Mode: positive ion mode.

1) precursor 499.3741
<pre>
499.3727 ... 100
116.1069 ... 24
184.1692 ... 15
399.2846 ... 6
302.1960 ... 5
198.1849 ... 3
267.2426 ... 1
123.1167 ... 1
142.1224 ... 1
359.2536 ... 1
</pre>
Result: Likely formula C27H50N2O6 ([M+H]+, ion C27H51N2O6+). Retention 582 s.
Assigned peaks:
  499.3727: precursor
  399.2846: C21H39N2O5+
  359.2536: C18H35N2O5+
  302.1960: C15H28NO5+
  267.2426: C16H31N2O+
  198.1849: C12H24NO+
  184.1692: C11H22NO+
  142.1224: C8H16NO+
  123.1167: C9H15+
  116.1069: C6H14NO+

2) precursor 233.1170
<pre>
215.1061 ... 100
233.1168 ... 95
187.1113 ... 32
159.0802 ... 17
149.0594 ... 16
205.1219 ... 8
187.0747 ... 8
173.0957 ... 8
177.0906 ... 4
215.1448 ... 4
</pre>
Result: Ion formula C14H17O3+; adduct and structure open. Retention 452 s.
Assigned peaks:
  233.1168: precursor
  215.1061: C14H15O2+ (loss of H2O)
  205.1219: C13H17O2+ (loss of CO)
  187.1113: C13H15O+ (loss of CH2O2)
  187.0747: C12H11O2+ (loss of C2H6O)
  173.0957: C12H13O+ (loss of C2H4O2)
  159.0802: C11H11O+ (loss of C3H6O2)
  149.0594: C9H9O2+ (loss of C5H8O)

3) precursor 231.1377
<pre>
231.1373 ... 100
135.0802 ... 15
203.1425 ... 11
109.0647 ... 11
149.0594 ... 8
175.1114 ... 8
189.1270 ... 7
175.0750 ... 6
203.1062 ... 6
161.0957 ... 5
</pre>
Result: Ion formula C15H19O2+; adduct and structure open. Retention 453 s.
Assigned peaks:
  231.1373: precursor
  203.1425: C14H19O+ (loss of CO)
  203.1062: C13H15O2+ (loss of C2H4)
  189.1270: C13H17O+ (loss of C2H2O)
  175.1114: C12H15O+ (loss of C3H4O)
  175.0750: C11H11O2+ (loss of C4H8)
  161.0957: C11H13O+ (loss of C4H6O)
  149.0594: C9H9O2+ (loss of C6H10)
  135.0802: C9H11O+ (loss of C6H8O)
  109.0647: C7H9O+

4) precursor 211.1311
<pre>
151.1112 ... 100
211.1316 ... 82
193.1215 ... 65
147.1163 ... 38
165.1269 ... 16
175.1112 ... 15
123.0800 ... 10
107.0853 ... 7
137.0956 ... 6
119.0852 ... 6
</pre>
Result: Ion formula C12H19O3+; adduct and structure open. Retention 268 s.
Assigned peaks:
  211.1316: precursor
  193.1215: C12H17O2+ (loss of H2O)
  175.1112: C12H15O+ (loss of 2 H2O)
  165.1269: C11H17O+ (loss of CH2O2)
  151.1112: C10H15O+ (loss of C2H4O2)
  147.1163: C11H15+ (loss of CH2O2 + H2O)
  137.0956: C9H13O+ (loss of C3H6O2)
  123.0800: C8H11O+ (loss of C4H8O2)
  119.0852: C9H11+ (loss of C3H8O3)
  107.0853: C8H11+

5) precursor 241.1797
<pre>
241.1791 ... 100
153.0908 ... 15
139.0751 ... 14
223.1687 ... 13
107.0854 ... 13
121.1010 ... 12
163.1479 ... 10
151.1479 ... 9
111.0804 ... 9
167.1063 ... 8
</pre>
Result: Ion formula C14H25O3+; adduct and structure open. Retention 574 s.
Assigned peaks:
  241.1791: precursor
  223.1687: C14H23O2+ (loss of H2O)
  167.1063: C10H15O2+ (loss of C4H10O)
  163.1479: C12H19+ (loss of C2H6O3)
  153.0908: C9H13O2+ (loss of C5H12O)
  151.1479: C11H19+ (loss of C3H6O3)
  139.0751: C8H11O2+
  121.1010: C9H13+
  111.0804: C7H11O+
  107.0854: C8H11+

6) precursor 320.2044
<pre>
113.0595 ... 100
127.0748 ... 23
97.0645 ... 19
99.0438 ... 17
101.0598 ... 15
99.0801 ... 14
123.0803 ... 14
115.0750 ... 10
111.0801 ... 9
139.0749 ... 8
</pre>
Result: Likely formula C15H26O6 ([M+NH4]+, ion C15H30NO6+). Retention 269 s.
Chance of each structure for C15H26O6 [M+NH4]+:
  CC1(C)OCC(C2OC(C)(C)OC2C2COC(C)(C)O2)O1, p=21%
  other, p=79%
Assigned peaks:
  139.0749: C8H11O2+
  127.0748: C7H11O2+
  123.0803: C8H11O+
  115.0750: C6H11O2+
  113.0595: C6H9O2+
  111.0801: C7H11O+
  101.0598: C5H9O2+
  99.0801: C6H11O+
  99.0438: C5H7O2+
  97.0645: C6H9O+

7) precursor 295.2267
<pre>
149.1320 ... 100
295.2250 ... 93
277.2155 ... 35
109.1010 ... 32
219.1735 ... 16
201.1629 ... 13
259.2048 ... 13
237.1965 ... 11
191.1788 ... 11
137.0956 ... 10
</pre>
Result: Ion formula C18H31O3+; adduct and structure open. Retention 640 s.
Assigned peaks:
  295.2250: precursor
  277.2155: C18H29O2+ (loss of H2O)
  259.2048: C18H27O+ (loss of 2 H2O)
  219.1735: C15H23O+ (loss of C3H8O2)
  201.1629: C15H21+ (loss of C3H10O3)
  191.1788: C14H23+
  149.1320: C11H17+
  137.0956: C9H13O+
  109.1010: C8H13+

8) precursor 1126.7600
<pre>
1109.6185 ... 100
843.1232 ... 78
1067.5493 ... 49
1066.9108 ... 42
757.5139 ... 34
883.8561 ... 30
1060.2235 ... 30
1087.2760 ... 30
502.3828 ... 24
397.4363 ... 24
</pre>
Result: Unknown. Retention 530 s.

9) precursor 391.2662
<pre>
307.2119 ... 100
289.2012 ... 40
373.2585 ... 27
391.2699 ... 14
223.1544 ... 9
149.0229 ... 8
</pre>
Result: Likely formula C21H34N4O3 ([M+H]+, ion C21H35N4O3+). Retention 397 s.
Chance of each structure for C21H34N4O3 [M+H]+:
  CCCCC(=O)Nc1cc(NC(=O)CCCC)c(NC(=O)CCCC)cc1N (in silico), p=13%
  CC(C)(C)C(=O)Nc1cc(NC(=O)C(C)(C)C)c(NC(=O)C(C)(C)C)cc1N (in silico), p=5%
  other, p=82%
Assigned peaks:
  391.2699: precursor
  373.2585: C21H33N4O2+ (loss of H2O)
  307.2119: C16H27N4O2+ (loss of C5H8O)
  289.2012: C16H25N4O+
  223.1544: C11H19N4O+
  149.0229: C8H5O3+

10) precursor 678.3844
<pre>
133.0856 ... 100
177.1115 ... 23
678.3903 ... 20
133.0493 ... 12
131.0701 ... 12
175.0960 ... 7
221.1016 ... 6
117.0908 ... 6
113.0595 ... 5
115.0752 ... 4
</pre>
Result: Likely formula C29H56O16 ([M+NH4]+, ion C29H60NO16+). Retention 286 s.
Chance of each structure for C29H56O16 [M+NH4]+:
  C=COCCOCCOCCOCCOCCOCCOCCOCCOCCOCCOCCOCCOCCOC(=O)O (in silico), p=7%
  CC(C)(C)OC(=O)COCCOCCOCCOCCOCCOCCOCCOCCOCCOCCOCCOC(=O)O (in silico), p=5%
  other, p=88%
Assigned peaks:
  678.3903: precursor
  221.1016: C9H17O6+
  177.1115: C8H17O4+
  175.0960: C8H15O4+
  133.0856: C6H13O3+
  133.0493: C5H9O4+
  131.0701: C6H11O3+
  117.0908: C6H13O2+
  115.0752: C6H11O2+
  113.0595: C6H9O2+

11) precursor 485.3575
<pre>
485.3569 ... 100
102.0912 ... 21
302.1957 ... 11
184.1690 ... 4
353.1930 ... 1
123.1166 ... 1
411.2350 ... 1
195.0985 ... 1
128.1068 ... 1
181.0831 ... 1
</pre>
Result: Likely formula C26H48N2O6 ([M+H]+, ion C26H49N2O6+). Retention 334 s.
Chance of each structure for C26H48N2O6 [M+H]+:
  CC1(C)CC(OC(=O)CCC(=O)OC2CC(C)(C)N(CCO)C(C)(C)C2)CC(C)(C)N1CCO, p=49%
  CCON1C(C)(C)CC(OC(=O)CCC(=O)OC2CC(C)(C)N(OCC)C(C)(C)C2)CC1(C)C, p=8%
  other, p=43%
Assigned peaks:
  485.3569: precursor
  302.1957: C15H28NO5+
  184.1690: C11H22NO+
  128.1068: C7H14NO+
  123.1166: C9H15+
  102.0912: C5H12NO+

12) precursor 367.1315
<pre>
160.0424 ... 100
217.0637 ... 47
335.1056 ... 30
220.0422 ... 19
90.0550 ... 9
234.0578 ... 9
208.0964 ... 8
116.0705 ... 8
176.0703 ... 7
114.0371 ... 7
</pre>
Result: Likely formula C17H22N2O5S ([M+H]+, ion C17H23N2O5S+). Likely class: Carboxylic acids and derivatives. Retention 158 s.
Chance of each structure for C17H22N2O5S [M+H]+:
  COC(=O)C(NC(=O)Cc1ccccc1)C1NC(C(=O)O)C(C)(C)S1, p=62%
  other, p=38%
Assigned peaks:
  335.1056: C16H19N2O4S+ (loss of CH4O)
  234.0578: C12H12NO2S+
  220.0422: C11H10NO2S+
  208.0964: C11H14NO3+
  176.0703: C10H10NO2+
  160.0424: C6H10NO2S+
  116.0705: C5H10NO2+
  114.0371: C5H8NS+
  90.0550: C3H8NO2+

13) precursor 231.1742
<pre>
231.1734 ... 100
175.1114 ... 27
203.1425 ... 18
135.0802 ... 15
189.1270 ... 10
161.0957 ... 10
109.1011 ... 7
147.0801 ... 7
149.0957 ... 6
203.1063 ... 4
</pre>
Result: Ion formula C16H23O+; adduct and structure open. Retention 590 s.
Assigned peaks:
  231.1734: precursor
  203.1425: C14H19O+ (loss of C2H4)
  189.1270: C13H17O+ (loss of C3H6)
  175.1114: C12H15O+ (loss of C4H8)
  161.0957: C11H13O+ (loss of C5H10)
  149.0957: C10H13O+ (loss of C6H10)
  147.0801: C10H11O+ (loss of C6H12)
  135.0802: C9H11O+ (loss of C7H12)
  109.1011: C8H13+

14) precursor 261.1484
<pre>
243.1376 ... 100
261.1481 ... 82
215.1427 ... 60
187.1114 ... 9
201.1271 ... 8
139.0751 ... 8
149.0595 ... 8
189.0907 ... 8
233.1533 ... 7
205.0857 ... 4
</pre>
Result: Likely formula C16H20O3 ([M+H]+, ion C16H21O3+). Retention 625 s.
Assigned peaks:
  261.1481: precursor
  243.1376: C16H19O2+ (loss of H2O)
  233.1533: C15H21O2+ (loss of CO)
  215.1427: C15H19O+ (loss of CH2O2)
  205.0857: C12H13O3+ (loss of C4H8)
  201.1271: C14H17O+ (loss of C2H4O2)
  189.0907: C12H13O2+ (loss of C4H8O)
  187.1114: C13H15O+ (loss of C3H6O2)
  149.0595: C9H9O2+
  139.0751: C8H11O2+

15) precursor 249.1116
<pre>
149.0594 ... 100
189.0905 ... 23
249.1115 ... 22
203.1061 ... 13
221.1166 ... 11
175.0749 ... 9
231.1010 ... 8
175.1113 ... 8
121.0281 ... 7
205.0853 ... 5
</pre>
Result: Ion formula C14H17O4+; adduct and structure open. Retention 353 s.
Assigned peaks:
  249.1115: precursor
  231.1010: C14H15O3+ (loss of H2O)
  221.1166: C13H17O3+ (loss of CO)
  205.0853: C12H13O3+ (loss of C2H4O)
  203.1061: C13H15O2+ (loss of CH2O2)
  189.0905: C12H13O2+ (loss of C2H4O2)
  175.1113: C12H15O+ (loss of C2H2O3)
  175.0749: C11H11O2+ (loss of C3H6O2)
  149.0594: C9H9O2+
  121.0281: C7H5O2+

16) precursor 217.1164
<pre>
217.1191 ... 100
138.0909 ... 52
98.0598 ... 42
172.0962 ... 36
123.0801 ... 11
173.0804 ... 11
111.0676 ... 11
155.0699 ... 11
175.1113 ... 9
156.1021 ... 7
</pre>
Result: Ion formula C9H17N2O4+; adduct and structure open. Retention 247 s.
Assigned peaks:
  217.1191: precursor
  173.0804: C8H13O4+ (loss of CH4N2)
  172.0962: C8H14NO3+ (loss of CH3NO)
  156.1021: C8H14NO2+ (loss of CH3NO2)
  155.0699: C8H11O3+ (loss of CH6N2O)
  138.0909: C8H12NO+ (loss of CH5NO3)
  123.0801: C8H11O+ (loss of CH6N2O3)
  98.0598: C5H8NO+

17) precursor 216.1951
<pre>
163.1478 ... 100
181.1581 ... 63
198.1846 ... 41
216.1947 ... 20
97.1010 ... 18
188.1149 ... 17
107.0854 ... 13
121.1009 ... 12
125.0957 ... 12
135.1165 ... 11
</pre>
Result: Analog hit: 3-hydroxylauric acid | CCCCCCCCCC(O)CC(=O)O | [M+H]+ | delta -0.9840 | +HN -O. Ion C12H26NO2+, neutral C12H25NO2. The formula is firmer than the structure. Retention 360 s.
Assigned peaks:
  216.1947: precursor
  198.1846: C12H24NO+ (loss of H2O)
  181.1581: C12H21O+ (loss of H2O + NH3)
  163.1478: C12H19+ (loss of 2 H2O + NH3)
  135.1165: C10H15+ (loss of C2H11NO2)
  121.1009: C9H13+ (loss of C3H13NO2)
  107.0854: C8H11+
  97.1010: C7H13+

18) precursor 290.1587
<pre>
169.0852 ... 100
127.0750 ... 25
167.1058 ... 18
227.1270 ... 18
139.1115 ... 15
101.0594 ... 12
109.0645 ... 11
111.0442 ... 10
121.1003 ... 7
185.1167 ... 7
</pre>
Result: Likely formula C13H20O6 ([M+NH4]+, ion C13H24NO6+). Retention 37 s.
Chance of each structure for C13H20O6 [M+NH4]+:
  6,8-dioxotridecanedioic acid, O=C(O)CCCCC(=O)CC(=O)CCCCC(=O)O, p=5%
  CCC1CC(=O)OC(C)CC(=O)OC(C)CC(=O)O1, p=3%
  CC(C)(CC(=O)CC(=O)CC(C)(C)C(=O)O)C(=O)O (in silico), p=3%
  other, p=89%
Assigned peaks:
  227.1270: C12H19O4+ (loss of CH5NO2)
  185.1167: C10H17O3+
  169.0852: C9H13O3+
  167.1058: C10H15O2+
  139.1115: C9H15O+
  127.0750: C7H11O2+
  121.1003: C9H13+
  111.0442: C6H7O2+
  109.0645: C7H9O+
  101.0594: C5H9O2+

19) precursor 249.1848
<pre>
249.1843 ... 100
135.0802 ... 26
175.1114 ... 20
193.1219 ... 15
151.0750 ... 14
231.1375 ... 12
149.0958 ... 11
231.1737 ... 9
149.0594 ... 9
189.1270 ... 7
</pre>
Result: Ion formula C16H25O2+; adduct and structure open. Retention 570 s.
Assigned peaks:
  249.1843: precursor
  231.1737: C16H23O+ (loss of H2O)
  193.1219: C12H17O2+ (loss of C4H8)
  189.1270: C13H17O+ (loss of C3H8O)
  175.1114: C12H15O+ (loss of C4H10O)
  151.0750: C9H11O2+ (loss of C7H14)
  149.0958: C10H13O+
  149.0594: C9H9O2+
  135.0802: C9H11O+

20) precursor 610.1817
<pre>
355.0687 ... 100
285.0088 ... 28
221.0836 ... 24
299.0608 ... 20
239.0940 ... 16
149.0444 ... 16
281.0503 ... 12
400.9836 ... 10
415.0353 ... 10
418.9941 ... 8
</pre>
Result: No confident match or formula. Retention 315 s.

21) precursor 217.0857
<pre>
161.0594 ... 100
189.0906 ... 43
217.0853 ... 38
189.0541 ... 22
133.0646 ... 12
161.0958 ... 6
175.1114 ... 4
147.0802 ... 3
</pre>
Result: Ion formula C13H13O3+; adduct and structure open. Retention 349 s.
Assigned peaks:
  217.0853: precursor
  189.0906: C12H13O2+ (loss of CO)
  189.0541: C11H9O3+ (loss of C2H4)
  161.0958: C11H13O+ (loss of C2O2)
  161.0594: C10H9O2+ (loss of C3H4O)
  133.0646: C9H9O+ (loss of C4H4O2)

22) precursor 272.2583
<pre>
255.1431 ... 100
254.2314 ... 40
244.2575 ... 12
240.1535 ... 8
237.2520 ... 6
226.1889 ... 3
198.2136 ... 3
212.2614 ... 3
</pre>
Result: No annotation. Retention 648 s.

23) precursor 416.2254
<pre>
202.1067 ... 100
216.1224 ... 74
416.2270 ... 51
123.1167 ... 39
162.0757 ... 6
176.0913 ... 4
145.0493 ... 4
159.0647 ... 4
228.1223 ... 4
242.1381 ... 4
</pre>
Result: Likely formula C20H33NO8 ([M+H]+, ion C20H34NO8+). Retention 234 s.
Chance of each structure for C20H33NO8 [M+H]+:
  COC(=O)CCC(=O)OC1CC(C)(C)N(CCOC(=O)CCC(=O)O)C(C)(C)C1 (in silico), p=21%
  other, p=79%
Assigned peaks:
  416.2270: precursor
  228.1223: C11H18NO4+
  216.1224: C10H18NO4+
  202.1067: C9H16NO4+
  176.0913: C7H14NO4+
  162.0757: C6H12NO4+
  159.0647: C7H11O4+
  145.0493: C6H9O4+
  123.1167: C9H15+

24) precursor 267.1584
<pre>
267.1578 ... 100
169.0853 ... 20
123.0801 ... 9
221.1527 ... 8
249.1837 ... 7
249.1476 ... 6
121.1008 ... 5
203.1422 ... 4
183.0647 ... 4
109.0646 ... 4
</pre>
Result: Ion formula C15H23O4+; adduct and structure open. Retention 366 s.
Assigned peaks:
  267.1578: precursor
  249.1476: C15H21O3+ (loss of H2O)
  221.1527: C14H21O2+ (loss of CH2O2)
  203.1422: C14H19O+ (loss of CH2O2 + H2O)
  183.0647: C9H11O4+ (loss of C6H12)
  169.0853: C9H13O3+ (loss of C6H10O)
  123.0801: C8H11O+
  121.1008: C9H13+
  109.0646: C7H9O+

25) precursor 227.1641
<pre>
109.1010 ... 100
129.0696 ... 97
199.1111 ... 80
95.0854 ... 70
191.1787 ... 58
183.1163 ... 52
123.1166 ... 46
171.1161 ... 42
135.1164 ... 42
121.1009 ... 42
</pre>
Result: Likely formula C13H22O3 ([M+H]+, ion C13H23O3+). Retention 680 s.
Assigned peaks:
  135.1164: C10H15+ (loss of C3H8O3)
  129.0696: C10H9+ (loss of C3H14O3)
  123.1166: C9H15+
  121.1009: C9H13+
  109.1010: C8H13+
  95.0854: C7H11+

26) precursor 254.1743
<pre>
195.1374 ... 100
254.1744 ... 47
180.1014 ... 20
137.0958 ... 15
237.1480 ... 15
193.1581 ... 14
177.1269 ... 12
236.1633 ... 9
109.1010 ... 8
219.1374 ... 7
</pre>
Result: Ion formula C14H24NO3+; adduct and structure open. Retention 386 s.
Assigned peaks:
  254.1744: precursor
  237.1480: C14H21O3+ (loss of NH3)
  236.1633: C14H22NO2+ (loss of H2O)
  219.1374: C14H19O2+ (loss of H2O + NH3)
  195.1374: C12H19O2+ (loss of C2H5NO)
  193.1581: C13H21O+ (loss of CH3NO2)
  180.1014: C10H14NO2+ (loss of C4H10O)
  177.1269: C12H17O+ (loss of C2H7NO2)
  137.0958: C9H13O+
  109.1010: C8H13+

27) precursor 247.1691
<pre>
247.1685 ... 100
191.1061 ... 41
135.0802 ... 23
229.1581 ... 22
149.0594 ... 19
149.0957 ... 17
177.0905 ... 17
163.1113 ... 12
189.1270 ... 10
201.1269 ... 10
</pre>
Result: Ion formula C16H23O2+; adduct and structure open. Retention 639 s.
Assigned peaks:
  247.1685: precursor
  229.1581: C16H21O+ (loss of H2O)
  201.1269: C14H17O+ (loss of C2H6O)
  191.1061: C12H15O2+ (loss of C4H8)
  189.1270: C13H17O+ (loss of C3H6O)
  177.0905: C11H13O2+ (loss of C5H10)
  163.1113: C11H15O+ (loss of C5H8O)
  149.0957: C10H13O+ (loss of C6H10O)
  149.0594: C9H9O2+ (loss of C7H14)
  135.0802: C9H11O+

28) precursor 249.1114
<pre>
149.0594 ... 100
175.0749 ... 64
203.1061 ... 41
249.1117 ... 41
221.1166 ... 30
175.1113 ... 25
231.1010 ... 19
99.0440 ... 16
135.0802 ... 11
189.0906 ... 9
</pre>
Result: Ion formula C14H17O4+; adduct and structure open. Retention 418 s.
Assigned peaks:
  249.1117: precursor
  231.1010: C14H15O3+ (loss of H2O)
  221.1166: C13H17O3+ (loss of CO)
  203.1061: C13H15O2+ (loss of CH2O2)
  189.0906: C12H13O2+ (loss of C2H4O2)
  175.1113: C12H15O+ (loss of C2H2O3)
  175.0749: C11H11O2+ (loss of C3H6O2)
  149.0594: C9H9O2+
  135.0802: C9H11O+
  99.0440: C5H7O2+

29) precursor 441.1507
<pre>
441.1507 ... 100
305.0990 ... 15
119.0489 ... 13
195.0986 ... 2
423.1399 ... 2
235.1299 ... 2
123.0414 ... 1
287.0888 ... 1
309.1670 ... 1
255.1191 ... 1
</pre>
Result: Likely formula C22H26O8 ([M+Na]+, ion C22H26NaO8+). Likely class: Benzene and substituted derivatives. Retention 375 s.
Chance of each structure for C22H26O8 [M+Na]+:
  Cc1ccc(C(=O)OCC(O)C(O)C(O)C(O)COC(=O)c2ccc(C)cc2)cc1 (in silico), p=13%
  O=C(Cc1ccccc1)OCC(O)C(O)C(O)C(O)COC(=O)Cc1ccccc1, p=3%
  other, p=84%
Assigned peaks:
  441.1507: precursor
  423.1399: C22H24NaO7+ (loss of H2O)
  305.0990: C14H18NaO6+
  287.0888: C14H16NaO5+
  255.1191: C11H20NaO5+
  235.1299: C12H20NaO3+
  195.0986: C9H16NaO3+
  123.0414: C5H8NaO2+
  119.0489: C8H7O+

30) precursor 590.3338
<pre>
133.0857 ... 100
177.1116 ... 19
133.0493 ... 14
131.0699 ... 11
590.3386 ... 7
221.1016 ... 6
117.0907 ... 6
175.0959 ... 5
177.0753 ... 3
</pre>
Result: Likely formula C25H48O14 ([M+NH4]+, ion C25H52NO14+). Retention 279 s.
Chance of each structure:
  C=COCCOCCOCCOCCOCCOCCOCCOCCOCCOCCOCCOC(=O)O as [M+NH4]+ (in silico), p=7%
  NCCOCCOCCOCCOCCOCCOCCOCCOCCOCCOCCOCCOC(=O)O as [M+H]+, p=6%
  C=COC(=O)OCCOCCOCCOCCOCCOCCOCCOCCOCCOCCOCCO as [M+NH4]+ (in silico), p=4%
  other, p=83%
Assigned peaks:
  590.3386: precursor
  221.1016: C9H17O6+
  177.1116: C8H17O4+
  175.0959: C8H15O4+
  133.0857: C6H13O3+
  133.0493: C5H9O4+
  131.0699: C6H11O3+
  117.0907: C6H13O2+

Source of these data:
Sample origin: Homo sapiens
MS platform: LTQ Orbitrap Velos
Preparation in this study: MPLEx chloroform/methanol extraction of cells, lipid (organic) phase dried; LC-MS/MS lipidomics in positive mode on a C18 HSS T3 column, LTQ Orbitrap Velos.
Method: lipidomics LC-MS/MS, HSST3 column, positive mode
Material: primary lung fibroblasts
Time: 36 h
Treatment: mock infection (control)
Dataset: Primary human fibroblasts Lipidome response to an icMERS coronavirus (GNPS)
